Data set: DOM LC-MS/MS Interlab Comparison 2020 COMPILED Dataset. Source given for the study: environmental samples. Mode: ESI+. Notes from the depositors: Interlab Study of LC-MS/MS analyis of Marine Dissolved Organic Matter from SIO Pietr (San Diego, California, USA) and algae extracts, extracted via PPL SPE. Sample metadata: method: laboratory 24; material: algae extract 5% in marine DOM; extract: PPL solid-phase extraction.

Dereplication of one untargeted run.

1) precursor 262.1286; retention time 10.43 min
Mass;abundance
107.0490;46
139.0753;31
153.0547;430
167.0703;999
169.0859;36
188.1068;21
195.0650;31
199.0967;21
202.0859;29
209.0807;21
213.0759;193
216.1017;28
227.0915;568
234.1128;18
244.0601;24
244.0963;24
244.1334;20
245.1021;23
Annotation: Likely formula C11H16O6 ([M+NH4]+, ion C11H20NO6+). (p = 0.99).
Fragment ions: 107.0490 C7H7O+ | 153.0547 C8H9O3+ | 167.0703 C9H11O3+ (loss of C2H9NO3) | 213.0759 C10H13O5+ (loss of CH7NO) | 227.0915 C11H15O5+ (loss of H2O + NH3)

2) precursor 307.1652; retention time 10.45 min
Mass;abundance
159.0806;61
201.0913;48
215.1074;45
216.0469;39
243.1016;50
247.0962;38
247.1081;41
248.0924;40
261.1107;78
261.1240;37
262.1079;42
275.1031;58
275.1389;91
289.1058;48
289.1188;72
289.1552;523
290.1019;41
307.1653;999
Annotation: Likely formula C16H22N2O4 ([M+H]+, ion C16H23N2O4+). (p = 0.86).
Fragment ions: 159.0806 C11H11O+ | 201.0913 C13H13O2+ | 215.1074 C14H15O2+ (loss of C2H8N2O2) | 243.1016 C15H15O3+ (loss of CH8N2O) | 247.0962 C14H15O4+ (loss of C2H8N2) | 247.1081 C13H15N2O3+ (loss of C3H8O) | 248.0924 C13H14NO4+ (loss of C3H9N) | 261.1240 C14H17N2O3+ (loss of C2H6O) | 262.1079 C14H16NO4+ (loss of C2H7N) | 275.1389 C15H19N2O3+ (loss of CH4O) | 289.1552 C16H21N2O3+ (loss of H2O) | 307.1653 C16H23N2O4+ precursor

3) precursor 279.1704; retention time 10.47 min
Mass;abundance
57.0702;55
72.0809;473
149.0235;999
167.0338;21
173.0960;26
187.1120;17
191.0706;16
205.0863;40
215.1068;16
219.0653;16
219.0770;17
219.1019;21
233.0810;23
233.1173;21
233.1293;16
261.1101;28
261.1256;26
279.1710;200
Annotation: Ion formula C15H23N2O3+; adduct and structure open. (p = 0.91).
Fragment ions: 57.0702 C4H9+ | 72.0809 C4H10N+ | 149.0235 C8H5O3+ | 279.1710 C15H23N2O3+ precursor

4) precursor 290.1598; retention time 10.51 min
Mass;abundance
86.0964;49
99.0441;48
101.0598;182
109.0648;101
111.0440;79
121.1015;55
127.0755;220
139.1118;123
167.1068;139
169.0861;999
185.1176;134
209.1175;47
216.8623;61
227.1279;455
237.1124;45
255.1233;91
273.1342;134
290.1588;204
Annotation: Ion formula C13H24NO6+; adduct and structure open. (p = 0.99).
Fragment ions: 99.0441 C5H7O2+ | 101.0598 C5H9O2+ | 109.0648 C7H9O+ | 111.0440 C6H7O2+ | 121.1015 C9H13+ | 127.0755 C7H11O2+ | 139.1118 C9H15O+ | 167.1068 C10H15O2+ | 169.0861 C9H13O3+ | 185.1176 C10H17O3+ | 209.1175 C12H17O3+ (loss of CH7NO3) | 227.1279 C12H19O4+ (loss of CH5NO2) | 237.1124 C13H17O4+ (loss of 2 H2O + NH3) | 255.1233 C13H19O5+ (loss of H2O + NH3) | 273.1342 C13H21O6+ (loss of NH3) | 290.1588 C13H24NO6+ precursor

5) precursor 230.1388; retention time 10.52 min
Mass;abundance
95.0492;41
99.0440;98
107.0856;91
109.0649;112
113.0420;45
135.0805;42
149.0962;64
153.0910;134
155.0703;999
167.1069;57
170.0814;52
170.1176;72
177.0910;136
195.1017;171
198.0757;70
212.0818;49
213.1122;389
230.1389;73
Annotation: Ion formula C11H20NO4+; adduct and structure open. (p = 1.00).
Fragment ions: 95.0492 C6H7O+ | 99.0440 C5H7O2+ | 107.0856 C8H11+ | 109.0649 C7H9O+ | 135.0805 C9H11O+ (loss of C2H9NO3) | 149.0962 C10H13O+ (loss of CH7NO3) | 153.0910 C9H13O2+ (loss of C2H7NO2) | 155.0703 C8H11O3+ (loss of C3H9NO) | 167.1069 C10H15O2+ (loss of CH5NO2) | 170.0814 C8H12NO3+ (loss of C3H8O) | 170.1176 C9H16NO2+ (loss of C2H4O2) | 177.0910 C11H13O2+ (loss of 2 H2O + NH3) | 195.1017 C11H15O3+ (loss of H2O + NH3) | 213.1122 C11H17O4+ (loss of NH3) | 230.1389 C11H20NO4+ precursor

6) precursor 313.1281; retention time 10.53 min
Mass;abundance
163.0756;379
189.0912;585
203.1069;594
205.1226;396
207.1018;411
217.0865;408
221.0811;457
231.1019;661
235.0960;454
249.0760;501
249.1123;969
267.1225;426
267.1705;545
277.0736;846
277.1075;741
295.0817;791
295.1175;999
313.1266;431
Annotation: Likely formula C15H20O7 ([M+H]+, ion C15H21O7+). (p = 0.95).
Fragment ions: 163.0756 C10H11O2+ | 189.0912 C12H13O2+ | 203.1069 C13H15O2+ | 205.1226 C13H17O2+ | 207.1018 C12H15O3+ | 217.0865 C13H13O3+ (loss of C2H8O4) | 221.0811 C12H13O4+ (loss of C3H8O3) | 231.1019 C14H15O3+ (loss of CH6O4) | 235.0960 C13H15O4+ (loss of C2H6O3) | 249.0760 C13H13O5+ (loss of C2H8O2) | 249.1123 C14H17O4+ (loss of CH2O2 + H2O) | 267.1225 C14H19O5+ (loss of CH2O2) | 277.1075 C15H17O5+ (loss of 2 H2O) | 295.1175 C15H19O6+ (loss of H2O) | 313.1266 C15H21O7+ precursor

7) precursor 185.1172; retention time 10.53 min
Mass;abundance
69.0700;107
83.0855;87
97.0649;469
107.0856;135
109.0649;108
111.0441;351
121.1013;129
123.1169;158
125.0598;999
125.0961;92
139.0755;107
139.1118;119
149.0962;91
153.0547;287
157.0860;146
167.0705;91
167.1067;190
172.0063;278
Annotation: Likely formula C10H16O3 ([M+H]+, ion C10H17O3+). (p = 0.87).
Fragment ions: 69.0700 C5H9+ | 83.0855 C6H11+ | 97.0649 C6H9O+ (loss of C4H8O2) | 107.0856 C8H11+ (loss of C2H6O3) | 109.0649 C7H9O+ (loss of C3H8O2) | 111.0441 C6H7O2+ (loss of C4H10O) | 121.1013 C9H13+ (loss of CH2O2 + H2O) | 123.1169 C9H15+ (loss of CH2O3) | 125.0598 C7H9O2+ (loss of C3H8O) | 125.0961 C8H13O+ (loss of C2H4O2) | 139.0755 C8H11O2+ (loss of C2H6O) | 139.1118 C9H15O+ (loss of CH2O2) | 149.0962 C10H13O+ (loss of 2 H2O) | 157.0860 C8H13O3+ (loss of C2H4) | 167.1067 C10H15O2+ (loss of H2O)

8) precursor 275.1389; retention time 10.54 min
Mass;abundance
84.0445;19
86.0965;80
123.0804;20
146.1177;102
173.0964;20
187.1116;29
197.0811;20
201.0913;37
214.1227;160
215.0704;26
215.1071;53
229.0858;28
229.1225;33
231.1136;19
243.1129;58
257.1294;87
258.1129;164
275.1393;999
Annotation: Ion formula C15H19N2O3+; adduct and structure open. (p = 0.97).
Fragment ions: 84.0445 C4H6NO+ | 86.0965 C5H12N+ | 123.0804 C8H11O+ | 173.0964 C12H13O+ | 187.1116 C13H15O+ (loss of C2H4N2O2) | 201.0913 C13H13O2+ (loss of C2H6N2O) | 214.1227 C14H16NO+ (loss of CH3NO2) | 215.0704 C13H11O3+ (loss of C2H8N2) | 215.1071 C14H15O2+ (loss of CH4N2O) | 229.0858 C14H13O3+ (loss of CH6N2) | 231.1136 C13H15N2O2+ (loss of C2H4O) | 243.1129 C14H15N2O2+ (loss of CH4O) | 257.1294 C15H17N2O2+ (loss of H2O) | 258.1129 C15H16NO3+ (loss of NH3) | 275.1393 C15H19N2O3+ precursor

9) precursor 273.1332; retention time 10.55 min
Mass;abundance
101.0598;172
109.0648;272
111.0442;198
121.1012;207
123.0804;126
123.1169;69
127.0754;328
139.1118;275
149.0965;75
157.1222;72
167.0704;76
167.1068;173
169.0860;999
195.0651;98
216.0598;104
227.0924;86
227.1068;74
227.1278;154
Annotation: Likely formula C13H20O6 ([M+H]+, ion C13H21O6+). (p = 0.87).
Fragment ions: 101.0598 C5H9O2+ | 109.0648 C7H9O+ | 111.0442 C6H7O2+ | 121.1012 C9H13+ | 123.0804 C8H11O+ | 123.1169 C9H15+ | 127.0754 C7H11O2+ | 139.1118 C9H15O+ | 149.0965 C10H13O+ | 157.1222 C9H17O2+ | 167.0704 C9H11O3+ | 167.1068 C10H15O2+ | 169.0860 C9H13O3+ | 195.0651 C10H11O4+ (loss of C3H10O2) | 227.0924 C11H15O5+ (loss of C2H6O) | 227.1278 C12H19O4+ (loss of CH2O2)

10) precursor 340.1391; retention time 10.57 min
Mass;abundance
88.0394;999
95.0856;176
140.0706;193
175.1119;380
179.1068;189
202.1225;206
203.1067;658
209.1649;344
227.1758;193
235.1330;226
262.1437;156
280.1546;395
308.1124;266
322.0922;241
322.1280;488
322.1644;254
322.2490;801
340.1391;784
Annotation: Ion formula C16H22NO7+; adduct and structure open. (p = 0.91).
Fragment ions: 88.0394 C3H6NO2+ | 95.0856 C7H11+ | 140.0706 C7H10NO2+ | 175.1119 C12H15O+ | 179.1068 C11H15O2+ | 202.1225 C13H16NO+ | 203.1067 C13H15O2+ | 235.1330 C14H19O3+ | 262.1437 C15H20NO3+ (loss of CH2O4) | 308.1124 C15H18NO6+ (loss of CH4O) | 322.1280 C16H20NO6+ (loss of H2O) | 340.1391 C16H22NO7+ precursor

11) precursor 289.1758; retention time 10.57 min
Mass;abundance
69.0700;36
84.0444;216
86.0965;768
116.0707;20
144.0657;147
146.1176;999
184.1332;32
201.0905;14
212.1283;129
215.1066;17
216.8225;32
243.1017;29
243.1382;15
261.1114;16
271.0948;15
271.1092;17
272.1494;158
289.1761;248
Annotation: Likely formula C13H24N2O5 ([M+H]+, ion C13H25N2O5+). Class: Carboxylic acids and derivatives. (p = 0.99).
Ranked candidates for C13H24N2O5 [M+H]+: 13% COC(=O)C(N)CCC(=O)NC(CC(C)C)C(=O)OC (in silico) | 87% none of these
Fragment ions: 84.0444 C4H6NO+ | 86.0965 C5H12N+ | 144.0657 C6H10NO3+ | 146.1176 C7H16NO2+ | 212.1283 C11H18NO3+ (loss of C2H7NO2) | 272.1494 C13H22NO5+ (loss of NH3) | 289.1761 C13H25N2O5+ precursor

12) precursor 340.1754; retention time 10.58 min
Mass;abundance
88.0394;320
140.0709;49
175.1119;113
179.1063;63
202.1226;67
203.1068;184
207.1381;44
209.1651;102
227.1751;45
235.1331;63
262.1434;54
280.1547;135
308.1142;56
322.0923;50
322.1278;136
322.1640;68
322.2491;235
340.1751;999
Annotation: Ion formula C17H26NO6+; adduct and structure open. (p = 0.94).
Fragment ions: 88.0394 C3H6NO2+ | 140.0709 C7H10NO2+ | 175.1119 C12H15O+ | 179.1063 C11H15O2+ | 202.1226 C13H16NO+ | 203.1068 C13H15O2+ | 207.1381 C13H19O2+ | 235.1331 C14H19O3+ | 262.1434 C15H20NO3+ (loss of C2H6O3) | 280.1547 C15H22NO4+ (loss of C2H4O2) | 340.1751 C17H26NO6+ precursor
